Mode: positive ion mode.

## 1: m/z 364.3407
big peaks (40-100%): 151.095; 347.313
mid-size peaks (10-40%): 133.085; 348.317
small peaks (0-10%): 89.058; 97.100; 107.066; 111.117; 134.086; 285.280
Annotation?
Ion C20H46NO4+, likely [M+NH4]+ of C20H42O4; structure open. Class: Organooxygen compounds. Retention 1846 s.
Chance of each structure for C20H42O4 [M+NH4]+: 2-[2-(2-tetradecoxyethoxy)ethoxy]ethanol, CCCCCCCCCCCCCCOCCOCCOCCO (47%); other (53%)

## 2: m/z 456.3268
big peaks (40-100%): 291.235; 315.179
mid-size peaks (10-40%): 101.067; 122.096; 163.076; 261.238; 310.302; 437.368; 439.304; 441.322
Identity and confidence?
Unknown. Retention 1721 s.

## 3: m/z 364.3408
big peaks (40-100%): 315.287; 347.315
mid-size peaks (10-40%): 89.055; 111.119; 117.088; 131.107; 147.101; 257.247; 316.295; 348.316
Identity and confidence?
Ion C20H46NO4+, likely [M+NH4]+ of C20H42O4; structure open. Retention 1904 s.

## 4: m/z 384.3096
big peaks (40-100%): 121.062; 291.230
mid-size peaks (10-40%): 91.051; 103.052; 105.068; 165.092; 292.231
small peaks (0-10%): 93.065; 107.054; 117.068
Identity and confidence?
Ion C22H42NO4+, likely [M+NH4]+ of C22H38O4; structure open. Retention 1647 s.
Chance of each structure for C22H38O4 [M+NH4]+: 1-[2-[2-(2-methoxyethoxy)ethoxy]ethoxy]-4-nonylbenzene, CCCCCCCCCc1ccc(OCCOCCOCCOC)cc1 (46%); other (54%)

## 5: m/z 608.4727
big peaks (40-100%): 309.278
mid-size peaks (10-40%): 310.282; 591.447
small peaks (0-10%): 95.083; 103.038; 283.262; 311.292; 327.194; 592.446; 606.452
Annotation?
Ion C32H66NO9+, likely [M+NH4]+ of C32H62O9; structure open. Class: Fatty Acyls. Retention 1896 s.
Chance of each structure for C32H62O9 [M+NH4]+: CCCCCCCCC=CCCCCCCCC(=O)OCCOCCOCCOCCOCCOCCOCCO (in silico) (17%); other (83%)

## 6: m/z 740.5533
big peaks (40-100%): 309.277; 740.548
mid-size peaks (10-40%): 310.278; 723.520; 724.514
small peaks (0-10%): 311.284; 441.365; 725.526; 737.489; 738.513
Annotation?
Ion C38H78NO12+, likely [M+NH4]+ of C38H74O12; structure open. Class: Fatty Acyls. Retention 1880 s.
Chance of each structure for C38H74O12 [M+NH4]+: CCCCCCCCC=CCCCCCCCC(=O)OCCOCCOCCOCCOCCOCCOCCOCCOCCOCCO (in silico) (19%); other (81%)

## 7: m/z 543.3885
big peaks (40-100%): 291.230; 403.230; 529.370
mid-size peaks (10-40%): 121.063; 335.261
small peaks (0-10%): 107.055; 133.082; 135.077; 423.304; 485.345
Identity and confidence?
Composition C30H55O8+; not identified further. Another ion of the same compound would help confirm this. Retention 1611 s.

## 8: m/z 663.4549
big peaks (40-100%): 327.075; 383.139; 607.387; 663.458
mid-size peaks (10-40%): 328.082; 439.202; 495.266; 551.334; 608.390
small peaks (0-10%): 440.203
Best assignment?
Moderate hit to Tris(2,4-di-tert-butylphenyl)phosphate, CC(C)(C)c1ccc(OP(=O)(Oc2ccc(C(C)(C)C)cc2C(C)(C)C)Oc2ccc(C(C)(C)C)cc2C(C)(C)C)c(C(C)(C)C)c1; C42H63O4P as [M+H]+. The formula is firmer than the structure. Retention 2032 s.

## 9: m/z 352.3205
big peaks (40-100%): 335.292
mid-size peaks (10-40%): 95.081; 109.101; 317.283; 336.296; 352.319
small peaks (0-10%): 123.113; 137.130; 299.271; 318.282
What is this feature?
Composition C22H42NO2+; not identified further. Retention 1665 s.

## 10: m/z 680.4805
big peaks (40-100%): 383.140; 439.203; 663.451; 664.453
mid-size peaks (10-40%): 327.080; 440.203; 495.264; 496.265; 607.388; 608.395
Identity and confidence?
Composition C42H67NO4P+; not identified further. Retention 2042 s.

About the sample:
Organism: Bacteria (unidentified marine isolate)
MS platform: micrOTOF-Q II
Material: bacterial culture extract
Medium: A1 liquid medium
Extract: ethyl acetate
Insecticidal activity class: C
Method: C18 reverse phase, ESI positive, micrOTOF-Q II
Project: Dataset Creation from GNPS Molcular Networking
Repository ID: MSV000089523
